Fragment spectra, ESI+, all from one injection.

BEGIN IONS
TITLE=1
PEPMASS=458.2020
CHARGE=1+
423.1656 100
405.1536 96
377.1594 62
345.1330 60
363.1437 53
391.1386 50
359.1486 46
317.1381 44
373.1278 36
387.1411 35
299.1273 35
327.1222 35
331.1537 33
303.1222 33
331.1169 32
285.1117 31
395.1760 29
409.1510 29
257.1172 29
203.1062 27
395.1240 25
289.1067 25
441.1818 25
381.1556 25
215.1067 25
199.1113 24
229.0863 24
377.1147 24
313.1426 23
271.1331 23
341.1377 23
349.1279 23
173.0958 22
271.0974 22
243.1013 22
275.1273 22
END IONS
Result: C21H32NO10+; most likely C21H28O10 as [M+NH4]+. No structure assigned. (p = 0.96). RT 5.4 min.
Fragment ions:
173.0958: C12H13O+
199.1113: C14H15O+
203.1062: C13H15O2+
215.1067: C14H15O2+
229.0863: C14H13O3+
243.1013: C15H15O3+
275.1273: C16H19O4+
299.1273: C18H19O4+
313.1426: C19H21O4+
317.1381: C18H21O5+
327.1222: C19H19O5+
331.1169: C18H19O6+
331.1537: C19H23O5+
341.1377: C20H21O5+
345.1330: C19H21O6+
349.1279: C18H21O7+
359.1486: C20H23O6+ (CH9NO4 lost)
363.1437: C19H23O7+ (C2H9NO3 lost)
373.1278: C20H21O7+ (CH11NO3 lost)
377.1594: C20H25O7+ (CH7NO3 lost)
381.1556: C19H25O8+ (C2H7NO2 lost)
391.1386: C20H23O8+ (CH9NO2 lost)
405.1536: C21H25O8+ (2 H2O + NH3 lost)
409.1510: C20H25O9+ (CH7NO lost)
423.1656: C21H27O9+ (H2O + NH3 lost)

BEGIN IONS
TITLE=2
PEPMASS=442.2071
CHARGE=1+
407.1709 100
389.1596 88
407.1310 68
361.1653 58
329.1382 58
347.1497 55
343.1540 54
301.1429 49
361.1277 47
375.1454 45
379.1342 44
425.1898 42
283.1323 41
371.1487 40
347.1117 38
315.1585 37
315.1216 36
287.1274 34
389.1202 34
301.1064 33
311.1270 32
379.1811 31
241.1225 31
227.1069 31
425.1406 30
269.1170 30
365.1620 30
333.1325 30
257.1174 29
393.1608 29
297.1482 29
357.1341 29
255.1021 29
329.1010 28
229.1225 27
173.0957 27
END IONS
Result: C21H32NO9+; most likely C21H28O9 as [M+NH4]+. No structure assigned. (p = 0.98). RT 5.5 min.
Fragment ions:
173.0957: C12H13O+
227.1069: C15H15O2+
229.1225: C15H17O2+
241.1225: C16H17O2+
283.1323: C18H19O3+
297.1482: C19H21O3+
301.1429: C18H21O4+
311.1270: C19H19O4+
315.1216: C18H19O5+
315.1585: C19H23O4+
329.1010: C18H17O6+
329.1382: C19H21O5+
333.1325: C18H21O6+
343.1540: C20H23O5+ (CH9NO4 lost)
347.1117: C18H19O7+ (C3H13NO2 lost)
347.1497: C19H23O6+ (C2H9NO3 lost)
357.1341: C20H21O6+ (CH11NO3 lost)
361.1277: C19H21O7+ (C2H11NO2 lost)
361.1653: C20H25O6+ (CH7NO3 lost)
371.1487: C21H23O6+ (H9NO3 lost)
375.1454: C20H23O7+ (CH9NO2 lost)
389.1596: C21H25O7+ (2 H2O + NH3 lost)
407.1709: C21H27O8+ (H2O + NH3 lost)

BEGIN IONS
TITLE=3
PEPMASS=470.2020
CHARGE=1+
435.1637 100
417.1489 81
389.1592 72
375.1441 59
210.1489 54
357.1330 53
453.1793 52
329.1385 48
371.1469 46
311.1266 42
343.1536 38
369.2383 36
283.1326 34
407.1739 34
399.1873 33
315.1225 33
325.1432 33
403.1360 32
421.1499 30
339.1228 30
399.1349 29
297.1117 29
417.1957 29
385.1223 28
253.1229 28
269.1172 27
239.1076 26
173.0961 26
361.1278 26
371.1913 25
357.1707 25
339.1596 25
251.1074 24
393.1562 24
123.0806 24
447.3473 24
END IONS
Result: Ion formula C22H32NO10+; adduct and structure open. (p = 1.00). RT 5.5 min.
Fragment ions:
123.0806: C8H11O+
173.0961: C12H13O+
210.1489: C12H20NO2+
239.1076: C16H15O2+
251.1074: C17H15O2+
253.1229: C17H17O2+
311.1266: C19H19O4+
325.1432: C20H21O4+
329.1385: C19H21O5+
339.1228: C20H19O5+
339.1596: C21H23O4+
343.1536: C20H23O5+
357.1330: C20H21O6+
357.1707: C21H25O5+
361.1278: C19H21O7+
375.1441: C20H23O7+ (C2H9NO3 lost)
389.1592: C21H25O7+ (CH7NO3 lost)
393.1562: C20H25O8+ (C2H7NO2 lost)
399.1873: C19H29NO8+•
421.1499: C21H25O9+ (CH7NO lost)
435.1637: C22H27O9+ (H2O + NH3 lost)

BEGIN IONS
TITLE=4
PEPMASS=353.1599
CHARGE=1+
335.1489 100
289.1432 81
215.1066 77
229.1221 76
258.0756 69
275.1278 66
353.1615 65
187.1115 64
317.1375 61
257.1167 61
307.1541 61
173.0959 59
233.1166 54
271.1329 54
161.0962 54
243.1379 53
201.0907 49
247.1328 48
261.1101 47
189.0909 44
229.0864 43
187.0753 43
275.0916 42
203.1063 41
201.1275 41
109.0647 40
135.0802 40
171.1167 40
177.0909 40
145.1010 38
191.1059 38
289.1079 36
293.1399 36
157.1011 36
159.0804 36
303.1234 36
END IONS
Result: C18H25O7+; most likely C18H24O7 as [M+H]+. No structure assigned. (p = 0.94). RT 5.5 min.
Fragment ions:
109.0647: C7H9O+
135.0802: C9H11O+
145.1010: C11H13+
157.1011: C12H13+
159.0804: C11H11O+
161.0962: C11H13O+
171.1167: C13H15+
173.0959: C12H13O+
177.0909: C11H13O2+
187.0753: C12H11O2+
187.1115: C13H15O+
189.0909: C12H13O2+
191.1059: C12H15O2+
201.0907: C13H13O2+
201.1275: C14H17O+
203.1063: C13H15O2+
215.1066: C14H15O2+
229.1221: C15H17O2+
233.1166: C14H17O3+
243.1379: C16H19O2+
247.1328: C15H19O3+
257.1167: C16H17O3+ (C2H8O4 lost)
271.1329: C17H19O3+ (CH6O4 lost)
275.0916: C15H15O5+ (C3H10O2 lost)
275.1278: C16H19O4+ (C2H6O3 lost)
289.1079: C16H17O5+ (C2H8O2 lost)
289.1432: C17H21O4+ (CH2O2 + H2O lost)
303.1234: C17H19O5+ (CH6O2 lost)
307.1541: C17H23O5+ (CH2O2 lost)
317.1375: C18H21O5+ (2 H2O lost)
335.1489: C18H23O6+ (H2O lost)
353.1615: precursor

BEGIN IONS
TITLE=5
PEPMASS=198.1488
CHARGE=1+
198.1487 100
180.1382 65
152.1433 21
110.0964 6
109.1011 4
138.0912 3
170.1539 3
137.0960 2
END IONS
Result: Ion formula C11H20NO2+; adduct and structure open. (p = 1.00). RT 5.5 min.
Fragment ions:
109.1011: C8H13+ (C3H7NO2 lost)
110.0964: C7H12N+ (C4H8O2 lost)
138.0912: C8H12NO+ (C3H8O lost)
152.1433: C10H18N+ (CH2O2 lost)
180.1382: C11H18NO+ (H2O lost)
198.1487: precursor

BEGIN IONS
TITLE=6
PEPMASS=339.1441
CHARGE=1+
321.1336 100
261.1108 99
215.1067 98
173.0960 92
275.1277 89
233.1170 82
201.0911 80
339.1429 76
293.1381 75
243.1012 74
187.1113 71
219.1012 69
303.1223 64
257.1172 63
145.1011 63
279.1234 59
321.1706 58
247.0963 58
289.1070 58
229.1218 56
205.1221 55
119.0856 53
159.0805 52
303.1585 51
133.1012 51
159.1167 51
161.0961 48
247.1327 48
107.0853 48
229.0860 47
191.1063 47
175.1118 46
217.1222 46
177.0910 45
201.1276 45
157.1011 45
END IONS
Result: Ion formula C17H23O7+; adduct and structure open. (p = 1.00). RT 5.5 min.
Fragment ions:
107.0853: C8H11+
119.0856: C9H11+
133.1012: C10H13+
145.1011: C11H13+
157.1011: C12H13+
159.0805: C11H11O+
159.1167: C12H15+
161.0961: C11H13O+
173.0960: C12H13O+
175.1118: C12H15O+
177.0910: C11H13O2+
187.1113: C13H15O+
191.1063: C12H15O2+
201.0911: C13H13O2+
201.1276: C14H17O+
205.1221: C13H17O2+
215.1067: C14H15O2+
217.1222: C14H17O2+
219.1012: C13H15O3+
229.0860: C14H13O3+
229.1218: C15H17O2+
233.1170: C14H17O3+
243.1012: C15H15O3+ (C2H8O4 lost)
247.0963: C14H15O4+ (C3H8O3 lost)
247.1327: C15H19O3+ (C2H4O4 lost)
257.1172: C16H17O3+ (CH6O4 lost)
261.1108: C15H17O4+ (C2H6O3 lost)
275.1277: C16H19O4+ (CH2O2 + H2O lost)
279.1234: C15H19O5+ (C2H4O2 lost)
289.1070: C16H17O5+ (CH6O2 lost)
293.1381: C16H21O5+ (CH2O2 lost)
303.1223: C17H19O5+ (2 H2O lost)
321.1336: C17H21O6+ (H2O lost)
339.1429: precursor

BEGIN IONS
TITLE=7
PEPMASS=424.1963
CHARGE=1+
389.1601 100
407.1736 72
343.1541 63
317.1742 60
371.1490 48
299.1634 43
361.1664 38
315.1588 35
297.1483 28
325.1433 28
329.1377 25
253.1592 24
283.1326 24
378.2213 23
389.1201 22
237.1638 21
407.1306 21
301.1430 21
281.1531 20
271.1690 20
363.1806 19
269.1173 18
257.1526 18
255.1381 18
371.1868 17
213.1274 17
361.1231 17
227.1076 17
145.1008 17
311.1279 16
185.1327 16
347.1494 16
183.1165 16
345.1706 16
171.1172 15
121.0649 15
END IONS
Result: C21H30NO8+; most likely C21H26O8 as [M+NH4]+. No structure assigned. (p = 0.92). RT 5.6 min.
Fragment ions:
121.0649: C8H9O+
145.1008: C11H13+
171.1172: C13H15+
183.1165: C14H15+
185.1327: C14H17+
213.1274: C15H17O+
227.1076: C15H15O2+
237.1638: C18H21+
253.1592: C18H21O+
255.1381: C17H19O2+
257.1526: C17H21O2+
271.1690: C18H23O2+
281.1531: C19H21O2+
283.1326: C18H19O3+
297.1483: C19H21O3+
299.1634: C19H23O3+
301.1430: C18H21O4+
311.1279: C19H19O4+
315.1588: C19H23O4+
317.1742: C19H25O4+
325.1433: C20H21O4+ (CH9NO4 lost)
329.1377: C19H21O5+ (C2H9NO3 lost)
343.1541: C20H23O5+ (CH7NO3 lost)
345.1706: C20H25O5+ (CH5NO3 lost)
347.1494: C19H23O6+ (C2H7NO2 lost)
363.1806: C20H27O6+ (CH3NO2 lost)
371.1490: C21H23O6+ (2 H2O + NH3 lost)
389.1601: C21H25O7+ (H2O + NH3 lost)

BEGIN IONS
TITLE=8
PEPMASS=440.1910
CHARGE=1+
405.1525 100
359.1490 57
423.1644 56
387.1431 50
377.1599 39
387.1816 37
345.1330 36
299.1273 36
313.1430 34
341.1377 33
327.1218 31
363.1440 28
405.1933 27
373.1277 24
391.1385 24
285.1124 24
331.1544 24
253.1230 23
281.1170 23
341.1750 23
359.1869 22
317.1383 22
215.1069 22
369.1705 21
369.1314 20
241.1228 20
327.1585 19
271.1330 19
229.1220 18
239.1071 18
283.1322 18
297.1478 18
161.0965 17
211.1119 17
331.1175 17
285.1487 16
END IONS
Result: C21H30NO9+; most likely C21H26O9 as [M+NH4]+. No structure assigned. (p = 0.97). RT 5.6 min.
Fragment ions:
161.0965: C11H13O+
211.1119: C15H15O+
215.1069: C14H15O2+
229.1220: C15H17O2+
239.1071: C16H15O2+
241.1228: C16H17O2+
271.1330: C17H19O3+
281.1170: C18H17O3+
283.1322: C18H19O3+
285.1487: C18H21O3+
297.1478: C19H21O3+
299.1273: C18H19O4+
313.1430: C19H21O4+
317.1383: C18H21O5+
327.1218: C19H19O5+
327.1585: C20H23O4+
331.1175: C18H19O6+
331.1544: C19H23O5+
341.1377: C20H21O5+ (CH9NO4 lost)
345.1330: C19H21O6+ (C2H9NO3 lost)
359.1490: C20H23O6+ (CH7NO3 lost)
363.1440: C19H23O7+ (C2H7NO2 lost)
369.1314: C21H21O6+ (H9NO3 lost)
373.1277: C20H21O7+ (CH9NO2 lost)
377.1599: C20H25O7+ (CH5NO2 lost)
387.1431: C21H23O7+ (2 H2O + NH3 lost)
391.1385: C20H23O8+ (CH7NO lost)
405.1525: C21H25O8+ (H2O + NH3 lost)
423.1644: C21H27O9+ (NH3 lost)

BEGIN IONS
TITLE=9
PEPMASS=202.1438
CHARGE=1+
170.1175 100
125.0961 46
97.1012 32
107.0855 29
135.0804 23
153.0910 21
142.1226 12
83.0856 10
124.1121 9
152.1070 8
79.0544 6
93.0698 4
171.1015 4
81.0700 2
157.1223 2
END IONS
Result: C10H20NO3+; most likely C10H19NO3 as [M+H]+. No structure assigned. Class: Fatty Acyls. (p = 0.99). RT 5.6 min.
Candidates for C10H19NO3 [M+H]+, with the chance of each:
42% methyl 9-amino-9-oxononanoate, COC(=O)CCCCCCCC(N)=O
3% 10-amino-10-oxodecanoic acid, NC(=O)CCCCCCCCC(=O)O
3% 8-amino-3,6-dimethyl-8-oxooctanoic acid, CC(CCC(C)CC(=O)O)CC(N)=O
52% none of these
Fragment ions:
79.0544: C6H7+
83.0856: C6H11+
93.0698: C7H9+
97.1012: C7H13+
107.0855: C8H11+ (C2H9NO3 lost)
124.1121: C8H14N+ (C2H6O3 lost)
125.0961: C8H13O+ (C2H7NO2 lost)
135.0804: C9H11O+ (CH9NO2 lost)
142.1226: C8H16NO+ (C2H4O2 lost)
152.1070: C9H14NO+ (CH6O2 lost)
153.0910: C9H13O2+ (CH7NO lost)
170.1175: C9H16NO2+ (CH4O lost)

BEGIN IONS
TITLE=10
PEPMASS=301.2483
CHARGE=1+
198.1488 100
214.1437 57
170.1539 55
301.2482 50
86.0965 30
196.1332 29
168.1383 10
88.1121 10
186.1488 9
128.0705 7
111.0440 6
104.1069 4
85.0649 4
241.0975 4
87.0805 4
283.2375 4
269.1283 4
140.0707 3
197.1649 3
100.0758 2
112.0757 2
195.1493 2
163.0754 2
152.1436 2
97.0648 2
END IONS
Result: C16H33N2O3+; most likely C16H32N2O3 as [M+H]+. No structure assigned. Class: Fatty Acyls. (p = 0.99). RT 5.6 min.
Candidates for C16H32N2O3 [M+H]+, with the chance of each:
18% CCCCCNC(=O)CCCCC(=O)NCCCCCO (in silico)
82% none of these
Fragment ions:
85.0649: C5H9O+
86.0965: C5H12N+
87.0805: C5H11O+
88.1121: C5H14N+
104.1069: C5H14NO+
111.0440: C6H7O2+
128.0705: C6H10NO2+
168.1383: C10H18NO+
170.1539: C10H20NO+
186.1488: C10H20NO2+
198.1488: C11H20NO2+
214.1437: C11H20NO3+ (C5H13N lost)
283.2375: C16H31N2O2+ (H2O lost)
301.2482: precursor

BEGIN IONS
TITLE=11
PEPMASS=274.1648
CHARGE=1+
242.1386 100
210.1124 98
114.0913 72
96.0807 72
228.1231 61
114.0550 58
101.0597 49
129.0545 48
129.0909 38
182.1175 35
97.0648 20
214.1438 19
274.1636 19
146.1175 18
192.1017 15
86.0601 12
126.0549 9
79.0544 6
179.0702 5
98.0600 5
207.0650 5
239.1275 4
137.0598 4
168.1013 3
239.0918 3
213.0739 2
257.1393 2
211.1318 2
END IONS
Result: Ion formula C13H24NO5+; adduct and structure open. Class: Fatty Acyls. (p = 1.00). RT 5.6 min.
Fragment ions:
79.0544: C6H7+
86.0601: C4H8NO+
96.0807: C6H10N+
97.0648: C6H9O+
98.0600: C5H8NO+
101.0597: C5H9O2+
114.0550: C5H8NO2+
114.0913: C6H12NO+
126.0549: C6H8NO2+
129.0545: C6H9O3+
129.0909: C7H13O2+
146.1175: C7H16NO2+
179.0702: C10H11O3+ (C3H13NO2 lost)
182.1175: C10H16NO2+ (C3H8O3 lost)
192.1017: C11H14NO2+ (C2H10O3 lost)
210.1124: C11H16NO3+ (C2H8O2 lost)
214.1438: C11H20NO3+ (C2H4O2 lost)
228.1231: C11H18NO4+ (C2H6O lost)
242.1386: C12H20NO4+ (CH4O lost)
274.1636: precursor

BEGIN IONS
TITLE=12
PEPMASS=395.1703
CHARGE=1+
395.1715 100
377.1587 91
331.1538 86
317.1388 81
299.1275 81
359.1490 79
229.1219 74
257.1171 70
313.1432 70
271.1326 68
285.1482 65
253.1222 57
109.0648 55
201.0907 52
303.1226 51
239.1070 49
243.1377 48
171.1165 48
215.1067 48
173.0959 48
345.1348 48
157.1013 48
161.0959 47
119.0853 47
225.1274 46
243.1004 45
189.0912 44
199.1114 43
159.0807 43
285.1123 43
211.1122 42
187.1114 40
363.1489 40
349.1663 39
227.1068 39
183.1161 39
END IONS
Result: Ion formula C20H27O8+; adduct and structure open. (p = 1.00). RT 5.7 min.
Fragment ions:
109.0648: C7H9O+
119.0853: C9H11+
157.1013: C12H13+
159.0807: C11H11O+
161.0959: C11H13O+
171.1165: C13H15+
173.0959: C12H13O+
183.1161: C14H15+
187.1114: C13H15O+
189.0912: C12H13O2+
199.1114: C14H15O+
201.0907: C13H13O2+
211.1122: C15H15O+
215.1067: C14H15O2+
225.1274: C16H17O+
227.1068: C15H15O2+
229.1219: C15H17O2+
243.1004: C15H15O3+
243.1377: C16H19O2+
253.1222: C17H17O2+
257.1171: C16H17O3+
271.1326: C17H19O3+
285.1123: C17H17O4+
285.1482: C18H21O3+
299.1275: C18H19O4+ (C2H8O4 lost)
303.1226: C17H19O5+ (C3H8O3 lost)
313.1432: C19H21O4+ (CH6O4 lost)
317.1388: C18H21O5+ (C2H6O3 lost)
331.1538: C19H23O5+ (CH2O2 + H2O lost)
345.1348: C19H21O6+ (CH6O2 lost)
359.1490: C20H23O6+ (2 H2O lost)
377.1587: C20H25O7+ (H2O lost)
395.1715: precursor

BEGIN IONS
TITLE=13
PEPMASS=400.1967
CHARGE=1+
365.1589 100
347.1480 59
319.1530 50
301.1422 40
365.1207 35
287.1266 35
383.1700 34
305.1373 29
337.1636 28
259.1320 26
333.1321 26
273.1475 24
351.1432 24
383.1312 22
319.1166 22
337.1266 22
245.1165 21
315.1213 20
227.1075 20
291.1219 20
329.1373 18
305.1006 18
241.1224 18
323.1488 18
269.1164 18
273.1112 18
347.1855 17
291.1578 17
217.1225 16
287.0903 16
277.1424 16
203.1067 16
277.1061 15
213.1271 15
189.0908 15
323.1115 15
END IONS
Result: C19H30NO8+; most likely C19H26O8 as [M+NH4]+. No structure assigned. (p = 0.96). RT 5.7 min.
Fragment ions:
189.0908: C12H13O2+
203.1067: C13H15O2+
213.1271: C15H17O+
217.1225: C14H17O2+
241.1224: C16H17O2+
259.1320: C16H19O3+
269.1164: C17H17O3+
273.1112: C16H17O4+
273.1475: C17H21O3+
277.1424: C16H21O4+
287.0903: C16H15O5+
287.1266: C17H19O4+
291.1219: C16H19O5+
291.1578: C17H23O4+
301.1422: C18H21O4+ (CH9NO4 lost)
305.1006: C16H17O6+ (C3H13NO2 lost)
305.1373: C17H21O5+ (C2H9NO3 lost)
315.1213: C18H19O5+ (CH11NO3 lost)
319.1166: C17H19O6+ (C2H11NO2 lost)
319.1530: C18H23O5+ (CH7NO3 lost)
323.1115: C16H19O7+ (C3H11NO lost)
323.1488: C17H23O6+ (C2H7NO2 lost)
329.1373: C19H21O5+ (H9NO3 lost)
333.1321: C18H21O6+ (CH9NO2 lost)
337.1266: C17H21O7+ (C2H9NO lost)
337.1636: C18H25O6+ (CH5NO2 lost)
347.1480: C19H23O6+ (2 H2O + NH3 lost)
351.1432: C18H23O7+ (CH7NO lost)
365.1589: C19H25O7+ (H2O + NH3 lost)
383.1700: C19H27O8+ (NH3 lost)

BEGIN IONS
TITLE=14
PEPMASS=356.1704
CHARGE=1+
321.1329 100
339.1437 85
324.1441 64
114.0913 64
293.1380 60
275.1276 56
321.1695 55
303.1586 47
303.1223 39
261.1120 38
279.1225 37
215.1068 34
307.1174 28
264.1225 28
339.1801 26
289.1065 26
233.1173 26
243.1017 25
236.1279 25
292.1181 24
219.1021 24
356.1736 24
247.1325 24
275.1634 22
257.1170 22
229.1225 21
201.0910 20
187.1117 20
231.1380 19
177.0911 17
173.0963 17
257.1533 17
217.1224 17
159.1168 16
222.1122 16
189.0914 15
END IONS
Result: Ion formula C17H26NO7+; adduct and structure open. (p = 1.00). RT 5.7 min.
Fragment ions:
159.1168: C12H15+
173.0963: C12H13O+
177.0911: C11H13O2+
187.1117: C13H15O+
189.0914: C12H13O2+
215.1068: C14H15O2+
217.1224: C14H17O2+
219.1021: C13H15O3+
222.1122: C12H16NO3+
229.1225: C15H17O2+
231.1380: C15H19O2+
233.1173: C14H17O3+
236.1279: C13H18NO3+
243.1017: C15H15O3+
247.1325: C15H19O3+
257.1170: C16H17O3+ (CH9NO4 lost)
261.1120: C15H17O4+ (C2H9NO3 lost)
264.1225: C14H18NO4+ (C3H8O3 lost)
275.1276: C16H19O4+ (CH7NO3 lost)
279.1225: C15H19O5+ (C2H7NO2 lost)
289.1065: C16H17O5+ (CH9NO2 lost)
292.1181: C15H18NO5+ (C2H8O2 lost)
293.1380: C16H21O5+ (CH5NO2 lost)
303.1223: C17H19O5+ (2 H2O + NH3 lost)
307.1174: C16H19O6+ (CH7NO lost)
321.1329: C17H21O6+ (H2O + NH3 lost)
324.1441: C16H22NO6+ (CH4O lost)
339.1437: C17H23O7+ (NH3 lost)
356.1736: precursor

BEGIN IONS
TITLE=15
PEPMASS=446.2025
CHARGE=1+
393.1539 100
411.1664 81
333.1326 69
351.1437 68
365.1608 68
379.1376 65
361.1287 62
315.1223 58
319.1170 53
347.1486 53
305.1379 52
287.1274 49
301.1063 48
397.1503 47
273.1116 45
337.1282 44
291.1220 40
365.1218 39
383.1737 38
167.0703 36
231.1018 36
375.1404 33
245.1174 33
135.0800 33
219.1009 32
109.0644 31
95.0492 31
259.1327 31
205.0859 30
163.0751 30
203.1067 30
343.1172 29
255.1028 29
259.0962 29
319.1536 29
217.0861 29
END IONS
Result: C20H32NO10+; most likely C20H28O10 as [M+NH4]+. No structure assigned. (p = 0.90). RT 5.7 min.
Fragment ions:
95.0492: C6H7O+
109.0644: C7H9O+
135.0800: C9H11O+
163.0751: C10H11O2+
167.0703: C9H11O3+
203.1067: C13H15O2+
205.0859: C12H13O3+
217.0861: C13H13O3+
219.1009: C13H15O3+
231.1018: C14H15O3+
245.1174: C15H17O3+
287.1274: C17H19O4+
301.1063: C17H17O5+
305.1379: C17H21O5+
315.1223: C18H19O5+
319.1170: C17H19O6+
319.1536: C18H23O5+
333.1326: C18H21O6+
337.1282: C17H21O7+
343.1172: C19H19O6+
347.1486: C19H23O6+ (CH9NO4 lost)
351.1437: C18H23O7+ (C2H9NO3 lost)
361.1287: C19H21O7+ (CH11NO3 lost)
365.1218: C18H21O8+ (C2H11NO2 lost)
365.1608: C19H25O7+ (CH7NO3 lost)
379.1376: C19H23O8+ (CH9NO2 lost)
393.1539: C20H25O8+ (2 H2O + NH3 lost)
397.1503: C19H25O9+ (CH7NO lost)
411.1664: C20H27O9+ (H2O + NH3 lost)

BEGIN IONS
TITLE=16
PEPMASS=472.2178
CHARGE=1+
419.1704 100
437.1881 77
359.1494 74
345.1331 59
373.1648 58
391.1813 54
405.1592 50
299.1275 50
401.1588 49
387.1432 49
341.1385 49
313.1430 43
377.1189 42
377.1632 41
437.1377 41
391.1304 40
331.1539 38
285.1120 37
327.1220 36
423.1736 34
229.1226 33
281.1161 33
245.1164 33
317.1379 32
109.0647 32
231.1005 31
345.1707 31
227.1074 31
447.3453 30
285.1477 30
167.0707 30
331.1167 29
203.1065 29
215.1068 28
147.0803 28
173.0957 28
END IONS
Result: C22H34NO10+; most likely C22H30O10 as [M+NH4]+. No structure assigned. (p = 0.92). RT 5.7 min.
Fragment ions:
109.0647: C7H9O+
147.0803: C10H11O+
167.0707: C9H11O3+
173.0957: C12H13O+
203.1065: C13H15O2+
215.1068: C14H15O2+
227.1074: C15H15O2+
229.1226: C15H17O2+
231.1005: C14H15O3+
245.1164: C15H17O3+
313.1430: C19H21O4+
327.1220: C19H19O5+
331.1539: C19H23O5+
341.1385: C20H21O5+
345.1331: C19H21O6+
345.1707: C20H25O5+
359.1494: C20H23O6+
373.1648: C21H25O6+ (CH9NO4 lost)
387.1432: C21H23O7+ (CH11NO3 lost)
401.1588: C22H25O7+ (H9NO3 lost)
419.1704: C22H27O8+ (2 H2O + NH3 lost)

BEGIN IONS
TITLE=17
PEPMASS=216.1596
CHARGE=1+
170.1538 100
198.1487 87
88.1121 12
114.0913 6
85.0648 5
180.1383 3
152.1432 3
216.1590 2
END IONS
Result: C11H22NO3+; most likely C11H21NO3 as [M+H]+. No structure assigned. Class: Fatty Acyls. (p = 1.00). RT 5.7 min.
Candidates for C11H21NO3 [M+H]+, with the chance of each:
39% 6-oxo-6-(pentylamino)hexanoic acid, CCCCCNC(=O)CCCCC(=O)O
19% 6-(3-methylbutylamino)-6-oxohexanoic acid, CC(C)CCNC(=O)CCCCC(=O)O
9% 6-(2-methylbutylamino)-6-oxohexanoic acid, CCC(C)CNC(=O)CCCCC(=O)O
33% none of these
Fragment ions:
85.0648: C5H9O+
88.1121: C5H14N+
114.0913: C6H12NO+
170.1538: C10H20NO+ (CH2O2 lost)
198.1487: C11H20NO2+ (H2O lost)
216.1590: precursor

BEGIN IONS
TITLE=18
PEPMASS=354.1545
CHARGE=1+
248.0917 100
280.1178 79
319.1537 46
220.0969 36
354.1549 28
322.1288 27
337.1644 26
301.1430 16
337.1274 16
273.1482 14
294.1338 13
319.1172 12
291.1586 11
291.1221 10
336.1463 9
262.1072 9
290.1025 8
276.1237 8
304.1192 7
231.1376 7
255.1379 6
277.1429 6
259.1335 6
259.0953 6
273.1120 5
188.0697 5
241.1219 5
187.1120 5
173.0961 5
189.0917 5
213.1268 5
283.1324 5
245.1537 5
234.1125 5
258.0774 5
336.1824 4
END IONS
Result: Ion formula C17H24NO7+; adduct and structure open. (p = 0.95). RT 5.7 min.
Fragment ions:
173.0961: C12H13O+
187.1120: C13H15O+
188.0697: C11H10NO2+
189.0917: C12H13O2+
213.1268: C15H17O+
220.0969: C12H14NO3+
231.1376: C15H19O2+
234.1125: C13H16NO3+
241.1219: C16H17O2+
245.1537: C16H21O2+
248.0917: C13H14NO4+
259.0953: C15H15O4+ (C2H9NO3 lost)
259.1335: C16H19O3+ (CH5NO4 lost)
262.1072: C14H16NO4+ (C3H8O3 lost)
273.1120: C16H17O4+ (CH7NO3 lost)
276.1237: C15H18NO4+ (C2H6O3 lost)
277.1429: C16H21O4+ (CH3NO3 lost)
280.1178: C14H18NO5+ (C3H6O2 lost)
290.1025: C15H16NO5+ (C2H8O2 lost)
291.1221: C16H19O5+ (CH5NO2 lost)
294.1338: C15H20NO5+ (C2H4O2 lost)
304.1192: C16H18NO5+ (CH6O2 lost)
319.1172: C17H19O6+ (H2O + NH3 lost)
322.1288: C16H20NO6+ (CH4O lost)
337.1274: C17H21O7+ (NH3 lost)
354.1549: precursor

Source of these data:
Source given for the study: environmental samples
Instrument: Q Exactive
Preparation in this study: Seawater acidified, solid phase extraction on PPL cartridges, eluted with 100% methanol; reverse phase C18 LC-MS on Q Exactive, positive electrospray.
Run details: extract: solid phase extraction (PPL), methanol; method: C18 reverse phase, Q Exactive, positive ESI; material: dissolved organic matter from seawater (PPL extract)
Title: Lab ETNP 2017 and 2018
Tags: DOM, marine metabolomes
Repository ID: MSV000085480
